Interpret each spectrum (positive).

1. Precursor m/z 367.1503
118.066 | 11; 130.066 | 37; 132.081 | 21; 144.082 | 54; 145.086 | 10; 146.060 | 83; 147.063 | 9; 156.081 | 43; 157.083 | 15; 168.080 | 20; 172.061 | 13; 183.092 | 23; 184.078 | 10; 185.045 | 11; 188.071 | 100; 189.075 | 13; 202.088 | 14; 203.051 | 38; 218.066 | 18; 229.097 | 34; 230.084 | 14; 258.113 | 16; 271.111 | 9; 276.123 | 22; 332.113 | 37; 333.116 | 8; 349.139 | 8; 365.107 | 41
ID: Tentative: 1-beta-D-Glucopyranosyl-L-tryptophan (C17H22N2O7, [M+H]+), c12ccccc1c(CC(N)C(=O)O)cn2C1OC(CO)C(O)C(O)C1O, or a close isomer. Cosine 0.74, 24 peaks. Observed at 69 s.
Peak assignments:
- 332.113 = C17H18NO6+ loss of H2O + NH3
- 276.123 = C15H18NO4+ loss of C2H5NO3
- 258.113 = C15H16NO3+
- 230.084 = C16H10N2+•
- 229.097 = C13H13N2O2+
- 218.066 = C8H12NO6+
- 188.071 = C11H10NO2+
- 183.092 = C12H11N2+
- 172.061 = C7H10NO4+
- 168.080 = C12H10N+
- 156.081 = C11H10N+
- 146.060 = C9H8NO+
- 144.082 = C10H10N+
- 132.081 = C9H10N+
- 130.066 = C9H8N+
- 118.066 = C8H8N+

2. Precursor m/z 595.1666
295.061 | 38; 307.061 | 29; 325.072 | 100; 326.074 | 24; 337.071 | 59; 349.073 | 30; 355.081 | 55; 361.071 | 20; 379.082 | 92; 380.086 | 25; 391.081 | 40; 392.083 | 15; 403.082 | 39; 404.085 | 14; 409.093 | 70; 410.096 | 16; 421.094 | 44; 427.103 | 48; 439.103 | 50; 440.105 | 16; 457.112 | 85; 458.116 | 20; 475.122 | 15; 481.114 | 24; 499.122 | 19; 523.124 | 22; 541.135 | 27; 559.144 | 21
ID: Neutral formula C27H30O15 ([M+H]+); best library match Vicenin 2, SMILES O=c1cc(-c2ccc(O)cc2)oc2c(C3OC(CO)C(O)C(O)C3O)c(O)c(C3OC(CO)C(O)C(O)C3O)c(O)c12. The isomer 5,7-dihydroxy-3-(4-hydroxyphenyl)-6,8-bis[3,4,5-trihydroxy-6-(hydroxymethyl)oxan-2-yl]chromen-4-one (O=c1c(-c2ccc(O)cc2)coc2c(C3OC(CO)C(O)C(O)C3O)c(O)c(C3OC(CO)C(O)C(O)C3O)c(O)c12) fits about as well. Observed at 208 s.
Peak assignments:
- 559.144 = C27H27O13+ loss of 2 H2O
- 541.135 = C27H25O12+ loss of 3 H2O
- 523.124 = C27H23O11+ loss of H8O4
- 481.114 = C25H21O10+
- 457.112 = C23H21O10+
- 427.103 = C22H19O9+
- 355.081 = C19H15O7+
- 337.071 = C19H13O6+
- 325.072 = C18H13O6+
- 307.061 = C18H11O5+
- 295.061 = C17H11O5+

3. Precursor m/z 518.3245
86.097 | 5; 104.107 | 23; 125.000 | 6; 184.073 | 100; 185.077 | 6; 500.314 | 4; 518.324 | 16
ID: Level 3: LPC 18:3 | C26H48NO7P | [M+H]+. Observed at 393 s.
Peak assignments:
- 518.324 = precursor
- 500.314 = C26H47NO6P+ loss of H2O
- 184.073 = C5H15NO4P+
- 125.000 = C2H6O4P+
- 104.107 = C5H14NO+
- 86.097 = C5H12N+

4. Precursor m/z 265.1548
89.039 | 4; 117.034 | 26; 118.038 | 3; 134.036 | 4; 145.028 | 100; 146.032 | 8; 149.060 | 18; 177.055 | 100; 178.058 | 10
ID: Neutral formula C14H20N2O3 ([M+H]+); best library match Feruloylputrescine, SMILES COc1cc(C=CC(=O)NCCCCN)ccc1O. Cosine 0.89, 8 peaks. Observed at 174 s.
Peak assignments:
- 177.055 = C10H9O3+ feruloyl acylium
- 149.060 = C9H9O2+
- 145.028 = C9H5O2+
- 117.034 = C8H5O+
- 89.039 = C7H5+

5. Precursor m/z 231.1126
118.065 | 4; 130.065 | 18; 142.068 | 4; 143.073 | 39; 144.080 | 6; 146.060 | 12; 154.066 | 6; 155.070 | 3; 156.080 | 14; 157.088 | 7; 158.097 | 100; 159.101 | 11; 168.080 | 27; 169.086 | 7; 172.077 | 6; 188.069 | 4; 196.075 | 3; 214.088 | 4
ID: C13H14N2O2, seen as [M+H]+. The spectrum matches Tetrahydroharman-3-carboxylic acid, CC1NC(C(=O)O)Cc2c1[nH]c1ccccc21 (MSI level 2). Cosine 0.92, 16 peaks. Observed at 188 s.
Peak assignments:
- 168.080 = C12H10N+ loss of CH5NO2
- 158.097 = C11H12N+ loss of C2H3NO2
- 154.066 = C11H8N+ loss of C2H7NO2
- 146.060 = C9H8NO+ loss of C4H7NO
- 144.080 = C10H10N+ loss of C3H5NO2
- 143.073 = C10H9N+•
- 130.065 = C9H8N+ indolylmethyl (quinolinium)
- 118.065 = C8H8N+

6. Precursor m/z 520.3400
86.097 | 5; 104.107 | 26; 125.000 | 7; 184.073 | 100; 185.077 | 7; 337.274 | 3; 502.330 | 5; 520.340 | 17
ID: lysophosphatidylcholine; LPC 18:2; C26H50NO7P; [M+H]+. The chain is known only by its carbons and double bonds. Observed at 411 s.
Peak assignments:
- 520.340 = precursor
- 502.330 = C26H49NO6P+ loss of H2O
- 184.073 = C5H15NO4P+
- 125.000 = C2H6O4P+
- 104.107 = C5H14NO+
- 86.097 = C5H12N+

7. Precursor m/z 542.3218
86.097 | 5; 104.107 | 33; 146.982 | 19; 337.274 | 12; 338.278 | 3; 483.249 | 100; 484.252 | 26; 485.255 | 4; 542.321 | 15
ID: C26H50NNaO7P+; most likely C26H50NO7P as [M+Na]+. No structure assigned. Estimated probability 0.99. Observed at 411 s.
Peak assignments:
- 542.321 = precursor
- 483.249 = C23H41NaO7P+ loss of C3H9N
- 337.274 = C21H37O3+
- 146.982 = C2H5NaO4P+
- 104.107 = C5H14NO+
- 86.097 = C5H12N+

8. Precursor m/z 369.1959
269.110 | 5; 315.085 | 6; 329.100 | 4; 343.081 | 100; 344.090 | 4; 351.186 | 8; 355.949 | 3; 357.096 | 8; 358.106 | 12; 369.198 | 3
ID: Unassigned. Observed at 321 s.

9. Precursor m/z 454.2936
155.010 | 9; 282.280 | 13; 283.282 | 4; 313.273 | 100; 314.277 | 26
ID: LPE 16:0, C21H44NO7P, [M+H]+; lysophosphatidylethanolamine by its class-specific fragments. Observed at 421 s.
Peak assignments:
- 313.273 = C19H37O3+
- 282.280 = C18H36NO+
- 155.010 = C3H8O5P+

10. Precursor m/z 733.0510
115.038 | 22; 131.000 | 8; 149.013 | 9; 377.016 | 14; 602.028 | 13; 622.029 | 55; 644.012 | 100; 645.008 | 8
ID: Unassigned. Observed at 128 s.

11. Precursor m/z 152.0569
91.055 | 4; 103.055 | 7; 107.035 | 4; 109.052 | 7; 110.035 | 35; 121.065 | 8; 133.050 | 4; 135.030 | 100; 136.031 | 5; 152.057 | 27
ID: Ion formula C5H6N5O+; adduct and structure open. Estimated probability 1.00. Observed at 24 s.
Peak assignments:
- 152.057 = precursor
- 135.030 = C5H3N4O+ loss of NH3
- 110.035 = C4H4N3O+ loss of CH2N2
- 109.052 = C4H5N4+ loss of HNCO
- 107.035 = C4H3N4+ loss of CH3NO

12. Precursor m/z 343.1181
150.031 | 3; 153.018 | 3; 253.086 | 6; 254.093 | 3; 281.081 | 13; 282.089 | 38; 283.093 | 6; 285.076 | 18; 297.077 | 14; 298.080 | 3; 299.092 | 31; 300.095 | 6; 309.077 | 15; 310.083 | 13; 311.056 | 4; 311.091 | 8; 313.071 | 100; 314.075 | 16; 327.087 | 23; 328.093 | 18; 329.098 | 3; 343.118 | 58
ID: Scutellarein tetramethyl ether, C19H18O6, [M+H]+, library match (level 2). SMILES c1cc(-c2cc(=O)c3c(OC)c(OC)c(OC)cc3o2)ccc1OC. Observed at 354 s.
Peak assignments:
- 343.118 = precursor
- 327.087 = C18H15O6+ loss of CH4
- 313.071 = C17H13O6+ loss of C2H6
- 310.083 = C18H14O5+•
- 309.077 = C18H13O5+ loss of CH6O
- 299.092 = C17H15O5+ loss of C2H4O
- 297.077 = C17H13O5+ loss of C2H6O
- 285.076 = C16H13O5+ loss of C3H6O
- 282.089 = C17H14O4+•
- 281.081 = C17H13O4+ loss of C2H6O2
- 253.086 = C16H13O3+ loss of C3H6O3
- 153.018 = C7H5O4+

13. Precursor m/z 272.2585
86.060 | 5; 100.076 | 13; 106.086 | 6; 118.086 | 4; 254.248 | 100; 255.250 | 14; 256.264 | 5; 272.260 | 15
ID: C16H34NO2+; most likely C16H33NO2 as [M+H]+. No structure assigned. Estimated probability 0.81. Observed at 359 s.
Ranked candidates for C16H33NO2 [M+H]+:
- CCCCCCCCCCCCN1CCOC(O)C1 (in silico) 0.11
- not listed 0.89
Peak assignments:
- 272.260 = precursor
- 254.248 = C16H32NO+ loss of H2O
- 106.086 = C4H12NO2+
- 100.076 = C5H10NO+
- 86.060 = C4H8NO+

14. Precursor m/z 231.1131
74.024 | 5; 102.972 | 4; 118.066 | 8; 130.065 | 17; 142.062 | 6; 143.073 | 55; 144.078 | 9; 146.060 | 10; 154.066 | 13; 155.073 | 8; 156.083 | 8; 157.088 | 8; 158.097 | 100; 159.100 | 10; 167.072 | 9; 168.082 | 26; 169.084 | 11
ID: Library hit: Tetrahydroharman-3-carboxylic acid; C13H14N2O2; [M+H]+; CC1NC(C(=O)O)Cc2c1[nH]c1ccccc21. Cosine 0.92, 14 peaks. Observed at 153 s.
Peak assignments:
- 168.082 = C12H10N+ loss of CH5NO2
- 158.097 = C11H12N+ loss of C2H3NO2
- 154.066 = C11H8N+ loss of C2H7NO2
- 146.060 = C9H8NO+ loss of C4H7NO
- 143.073 = C10H9N+•
- 130.065 = C9H8N+ indolylmethyl (quinolinium)
- 118.066 = C8H8N+
- 74.024 = C2H4NO2+

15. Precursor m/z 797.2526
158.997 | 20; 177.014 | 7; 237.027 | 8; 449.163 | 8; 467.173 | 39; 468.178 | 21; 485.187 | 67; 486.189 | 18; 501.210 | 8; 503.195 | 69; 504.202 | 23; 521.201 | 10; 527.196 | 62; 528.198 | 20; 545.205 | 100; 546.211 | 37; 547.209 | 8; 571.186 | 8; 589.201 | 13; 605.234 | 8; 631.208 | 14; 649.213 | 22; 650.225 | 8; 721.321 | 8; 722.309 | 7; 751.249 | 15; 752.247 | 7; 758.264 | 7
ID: Not annotated. Observed at 263 s.

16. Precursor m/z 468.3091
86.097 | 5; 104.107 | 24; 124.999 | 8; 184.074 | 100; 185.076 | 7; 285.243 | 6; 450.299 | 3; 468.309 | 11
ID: lysophosphatidylcholine; LPC 14:0; C22H46NO7P; [M+H]+. Observed at 389 s.
Peak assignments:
- 468.309 = precursor
- 285.243 = C17H33O3+
- 184.074 = C5H15NO4P+
- 124.999 = C2H6O4P+
- 104.107 = C5H14NO+
- 86.097 = C5H12N+

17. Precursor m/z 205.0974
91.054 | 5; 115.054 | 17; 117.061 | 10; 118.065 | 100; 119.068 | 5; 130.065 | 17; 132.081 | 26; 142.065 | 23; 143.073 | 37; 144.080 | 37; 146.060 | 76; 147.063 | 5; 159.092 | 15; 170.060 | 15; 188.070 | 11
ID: Putatively Tryptophan (C11H12N2O2, [M+H]+): NC(Cc1c[nH]c2ccccc12)C(=O)O. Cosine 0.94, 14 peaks. Observed at 72 s.
Peak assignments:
- 188.070 = C11H10NO2+ loss of NH3
- 170.060 = C11H8NO+ loss of H2O + NH3
- 159.092 = C10H11N2+ tryptophan immonium
- 146.060 = C9H8NO+ loss of C2H5NO
- 144.080 = C10H10N+ loss of CH3NO2
- 143.073 = C10H9N+•
- 142.065 = C10H8N+ loss of CH5NO2
- 132.081 = C9H10N+ loss of C2H3NO2
- 130.065 = C9H8N+ indolylmethyl (quinolinium)
- 118.065 = C8H8N+ loss of C3H5NO2
- 115.054 = C9H7+ loss of C2H6N2O2
- 91.054 = C7H7+

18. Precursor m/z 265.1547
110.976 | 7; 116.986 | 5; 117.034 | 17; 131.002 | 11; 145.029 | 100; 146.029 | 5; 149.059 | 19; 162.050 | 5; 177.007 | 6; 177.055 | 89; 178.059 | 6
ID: Feruloylputrescine, COc1cc(C=CC(=O)NCCCCN)ccc1O; C14H20N2O3, [M+H]+. No standard was run. Estimated probability 0.95. Observed at 91 s.
Ranked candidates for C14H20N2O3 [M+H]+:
- Feruloylputrescine, COc1cc(C=CC(=O)NCCCCN)ccc1O 0.95
- not listed 0.05
Peak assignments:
- 177.055 = C10H9O3+ feruloyl acylium
- 149.059 = C9H9O2+
- 145.029 = C9H5O2+
- 117.034 = C8H5O+

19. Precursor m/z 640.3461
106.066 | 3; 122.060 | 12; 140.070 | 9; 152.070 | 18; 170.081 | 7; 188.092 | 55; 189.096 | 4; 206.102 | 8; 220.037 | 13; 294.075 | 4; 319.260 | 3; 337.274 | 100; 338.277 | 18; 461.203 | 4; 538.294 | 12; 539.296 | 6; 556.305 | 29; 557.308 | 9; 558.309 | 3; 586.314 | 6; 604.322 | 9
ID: C29H55NO12P+; most likely C29H54NO12P as [M+H]+. No structure assigned. Estimated probability 0.98. Observed at 400 s.
Ranked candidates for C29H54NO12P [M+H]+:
- CCCCCC=CCC=CCCCCCCCC(=O)OCC(O)COP(=O)(O)OCCNCC1(O)OCC(O)C(O)C1O 0.44
- CCCCCC=CCC=CCCCCCCCC(=O)OC(CO)COP(=O)(O)OCCNCC1(O)OCC(O)C(O)C1O 0.27
- Hexosyl LPE 18:2, CCCCCC=CCC=CCCCCCCCC(=O)OC(CO)COP(=O)(O)OCCNC1OC(CO)C(O)C(O)C1O 0.06
- not listed 0.23
Peak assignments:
- 586.314 = C29H49NO9P+ loss of 3 H2O
- 556.305 = C28H47NO8P+ loss of CH8O4
- 538.294 = C28H45NO7P+
- 337.274 = C21H37O3+
- 294.075 = C10H17NO7P+
- 220.037 = C7H11NO5P+
- 206.102 = C8H16NO5+
- 188.092 = C8H14NO4+
- 170.081 = C8H12NO3+
- 152.070 = C8H10NO2+
- 140.070 = C7H10NO2+
- 122.060 = C7H8NO+

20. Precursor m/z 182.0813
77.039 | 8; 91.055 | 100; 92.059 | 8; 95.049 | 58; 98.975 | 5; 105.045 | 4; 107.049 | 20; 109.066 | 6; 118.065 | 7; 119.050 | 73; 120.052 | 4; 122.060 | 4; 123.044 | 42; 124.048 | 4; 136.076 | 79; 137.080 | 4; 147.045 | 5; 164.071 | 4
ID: Neutral formula C9H11NO3 ([M+H]+); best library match Tyrosine, SMILES NC(Cc1ccc(O)cc1)C(=O)O. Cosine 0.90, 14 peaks. Observed at 22 s.
Peak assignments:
- 147.045 = C9H7O2+ loss of H2O + NH3
- 136.076 = C8H10NO+ tyrosine immonium
- 123.044 = C7H7O2+ loss of C2H5NO
- 119.050 = C8H7O+ loss of CH5NO2
- 118.065 = C8H8N+ loss of CH2O2 + H2O
- 107.049 = C7H7O+ hydroxybenzyl
- 95.049 = C6H7O+ loss of C3H5NO2
- 91.055 = C7H7+ benzyl/tropylium
- 77.039 = C6H5+ phenyl

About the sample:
Source given for the study: food metagenome
Acquired on: maXis
Preparation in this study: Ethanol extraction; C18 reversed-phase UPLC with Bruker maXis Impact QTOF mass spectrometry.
Method: C18 RP-UPLC, Bruker maXis Impact QTOF
Extract: ethanol
Material: food
Dataset: ONR - Human Diet - QTOF
